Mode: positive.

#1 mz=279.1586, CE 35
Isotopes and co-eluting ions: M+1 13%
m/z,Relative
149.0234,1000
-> Ion formula C16H23O4+; adduct and structure open. Likely class: Benzene and substituted derivatives. Retention 1252 s.
Peak assignments: 149.0234 C8H5O3+ loss of C8H18O
Structure candidates for C16H22O4 [M+H]+, most likely first: Dibutyl phthalate, CCCCOC(=O)c1ccccc1C(=O)OCCCC: 13% | Diisobutyl phthalate, CC(C)COC(=O)c1ccccc1C(=O)OCC(C)C: 9% | Octyl hydrogen phthalate, CCCCCCCCOC(=O)c1ccccc1C(=O)O: 6% | MEHP, CCCCC(CC)COC(=O)c1ccccc1C(=O)O: 5% | none of these: 67%

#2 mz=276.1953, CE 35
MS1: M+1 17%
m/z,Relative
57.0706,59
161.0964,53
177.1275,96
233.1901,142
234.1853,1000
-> Ion formula C17H26NO2+; adduct and structure open. Retention 1377 s.
Peak assignments: 57.0706 C4H9+ | 161.0964 C11H13O+ loss of C6H13NO | 177.1275 C12H17O+ loss of C5H9NO | 233.1901 C16H25O+ loss of HNCO | 234.1853 C15H24NO+ loss of C2H2O

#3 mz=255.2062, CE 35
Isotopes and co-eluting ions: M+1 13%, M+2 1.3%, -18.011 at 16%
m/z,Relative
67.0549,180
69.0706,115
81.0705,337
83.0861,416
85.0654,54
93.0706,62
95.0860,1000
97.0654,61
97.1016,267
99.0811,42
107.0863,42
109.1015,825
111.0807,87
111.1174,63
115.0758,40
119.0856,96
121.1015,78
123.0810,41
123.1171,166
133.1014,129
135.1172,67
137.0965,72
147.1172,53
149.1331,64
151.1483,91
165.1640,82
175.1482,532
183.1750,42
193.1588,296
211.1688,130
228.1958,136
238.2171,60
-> Ion formula C14H27N2O2+; adduct and structure open. Retention 1377 s.
Peak assignments: 67.0549 C5H7+ loss of C9H20N2O2 | 69.0706 C5H9+ loss of C9H18N2O2 | 81.0705 C6H9+ loss of C8H18N2O2 | 83.0861 C6H11+ loss of C8H16N2O2 | 85.0654 C5H9O+ loss of C9H18N2O | 93.0706 C7H9+ loss of C7H18N2O2 | 95.0860 C7H11+ loss of C7H16N2O2 | 97.0654 C6H9O+ loss of C8H18N2O | 97.1016 C7H13+ loss of C7H14N2O2 | 99.0811 C6H11O+ loss of C8H16N2O | 107.0863 C8H11+ loss of C6H16N2O2 | 109.1015 C8H13+ loss of C6H14N2O2 | 111.0807 C7H11O+ loss of C7H16N2O | 111.1174 C8H15+ loss of C6H12N2O2 | 115.0758 C6H11O2+ loss of C8H16N2 | 119.0856 C9H11+ loss of C5H16N2O2 | 121.1015 C9H13+ loss of C5H14N2O2 | 123.0810 C8H11O+ loss of C6H16N2O | 123.1171 C9H15+ loss of C5H12N2O2 | 133.1014 C10H13+ loss of C4H14N2O2 | 135.1172 C10H15+ loss of C4H12N2O2 | 137.0965 C9H13O+ loss of C5H14N2O | 147.1172 C11H15+ loss of C3H12N2O2 | 149.1331 C11H17+ loss of C3H10N2O2 | 151.1483 C11H19+ loss of C3H8N2O2 | 165.1640 C12H21+ loss of C2H6N2O2 | 175.1482 C13H19+ loss of CH8N2O2 | 183.1750 C12H23O+ loss of C2H4N2O | 193.1588 C13H21O+ loss of CH6N2O | 228.1958 C13H26NO2+ loss of HCN

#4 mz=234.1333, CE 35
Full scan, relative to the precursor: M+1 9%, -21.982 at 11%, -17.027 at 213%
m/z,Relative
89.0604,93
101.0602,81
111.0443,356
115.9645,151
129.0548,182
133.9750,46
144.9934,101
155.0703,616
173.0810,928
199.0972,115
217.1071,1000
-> Ion formula C10H20NO5+; adduct and structure open. Retention 1381 s.
Peak assignments: 89.0604 C4H9O2+ loss of C6H11NO3 | 101.0602 C5H9O2+ loss of C5H11NO3 | 111.0443 C6H7O2+ loss of C4H13NO3 | 129.0548 C6H9O3+ loss of C4H11NO2 | 155.0703 C8H11O3+ loss of C2H9NO2 | 173.0810 C8H13O4+ loss of C2H7NO | 199.0972 C10H15O4+ loss of H2O + NH3 | 217.1071 C10H17O5+ loss of NH3

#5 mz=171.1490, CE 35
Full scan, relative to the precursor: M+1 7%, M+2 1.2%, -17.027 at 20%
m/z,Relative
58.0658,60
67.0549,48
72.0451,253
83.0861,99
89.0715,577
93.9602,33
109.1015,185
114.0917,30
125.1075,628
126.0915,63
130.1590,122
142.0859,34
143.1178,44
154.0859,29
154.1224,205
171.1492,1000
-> C9H19N2O+; most likely C9H18N2O as [M+H]+. No structure assigned. Retention 1389 s.
Peak assignments: 58.0658 C3H8N+ loss of C6H11NO | 67.0549 C5H7+ loss of C4H12N2O | 72.0451 C3H6NO+ loss of C6H13N | 83.0861 C6H11+ loss of C3H8N2O | 89.0715 C3H9N2O+ loss of C6H10 | 109.1015 C8H13+ loss of CH6N2O | 114.0917 C6H12NO+ loss of C3H7N | 125.1075 C7H13N2+ loss of C2H6O | 126.0915 C7H12NO+ loss of C2H7N | 143.1178 C7H15N2O+ loss of C2H4 | 154.1224 C9H16NO+ loss of NH3 | 171.1492 precursor

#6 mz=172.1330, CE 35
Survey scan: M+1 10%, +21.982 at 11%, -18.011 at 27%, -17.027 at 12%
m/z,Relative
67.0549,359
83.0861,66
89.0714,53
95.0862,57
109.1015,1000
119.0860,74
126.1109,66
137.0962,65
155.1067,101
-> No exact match. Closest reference: FA 9:2 ([M+H]+ 155.1067), shifted by +17.0265 (+H3N). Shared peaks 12, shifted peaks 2. That gives C9H18NO2+. Treat the relationship as a lead only. Retention 1408 s.
Peak assignments: 67.0549 C5H7+ loss of C4H11NO2 | 83.0861 C6H11+ loss of C3H7NO2 | 95.0862 C7H11+ loss of C2H7NO2 | 109.1015 C8H13+ loss of CH5NO2 | 119.0860 C9H11+ loss of 2 H2O + NH3 | 137.0962 C9H13O+ loss of H2O + NH3 | 155.1067 C9H15O2+ loss of NH3

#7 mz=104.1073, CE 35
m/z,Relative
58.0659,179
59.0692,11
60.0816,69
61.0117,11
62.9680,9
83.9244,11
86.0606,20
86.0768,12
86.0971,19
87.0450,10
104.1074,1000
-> Ion formula C5H14NO+; adduct and structure open. Retention 1430 s.
Peak assignments: 58.0659 C3H8N+ loss of C2H6O | 60.0816 C3H10N+ loss of C2H4O | 86.0971 C5H12N+ loss of H2O | 104.1074 precursor

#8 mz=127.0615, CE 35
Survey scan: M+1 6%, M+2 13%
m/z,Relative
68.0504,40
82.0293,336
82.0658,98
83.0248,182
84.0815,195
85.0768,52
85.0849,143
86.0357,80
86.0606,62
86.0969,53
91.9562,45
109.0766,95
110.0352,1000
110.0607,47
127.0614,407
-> C4H7N4O+; most likely C4H6N4O as [M+H]+. No structure assigned. Retention 1471 s.
Peak assignments: 83.0248 C3H3N2O+ loss of CH4N2 | 110.0352 C4H4N3O+ loss of NH3 | 127.0614 precursor
Structure candidates for C4H6N4O [M+H]+, most likely first: 5-Aminoimidazole-4-carboxamide, NC(=O)c1nc[nH]c1N: 25% | none of these: 75%

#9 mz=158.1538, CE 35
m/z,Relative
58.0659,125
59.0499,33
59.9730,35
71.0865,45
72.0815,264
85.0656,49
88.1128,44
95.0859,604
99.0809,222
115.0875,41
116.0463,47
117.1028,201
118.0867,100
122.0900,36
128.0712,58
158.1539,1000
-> Ion formula C9H20NO+; adduct and structure open. Retention 1570 s.
Peak assignments: 58.0659 C3H8N+ loss of C6H12O | 59.0499 C3H7O+ loss of C6H13N | 71.0865 C5H11+ loss of C4H9NO | 72.0815 C4H10N+ loss of C5H10O | 85.0656 C5H9O+ loss of C4H11N | 88.1128 C5H14N+ loss of C4H6O | 95.0859 C7H11+ loss of C2H9NO | 99.0809 C6H11O+ loss of C3H9N | 158.1539 precursor

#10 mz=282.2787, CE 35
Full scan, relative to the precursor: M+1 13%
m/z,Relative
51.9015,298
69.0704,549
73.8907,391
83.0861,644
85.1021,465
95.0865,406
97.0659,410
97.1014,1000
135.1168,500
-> Ion formula C18H36NO+; adduct and structure open. Retention 1679 s.
Peak assignments: 69.0704 C5H9+ | 83.0861 C6H11+ loss of C12H25NO | 85.1021 C6H13+ loss of C12H23NO | 95.0865 C7H11+ loss of C11H25NO | 97.0659 C6H9O+ loss of C12H27N | 97.1014 C7H13+ loss of C11H23NO | 135.1168 C10H15+ loss of C8H21NO

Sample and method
Run details: a blank or control run
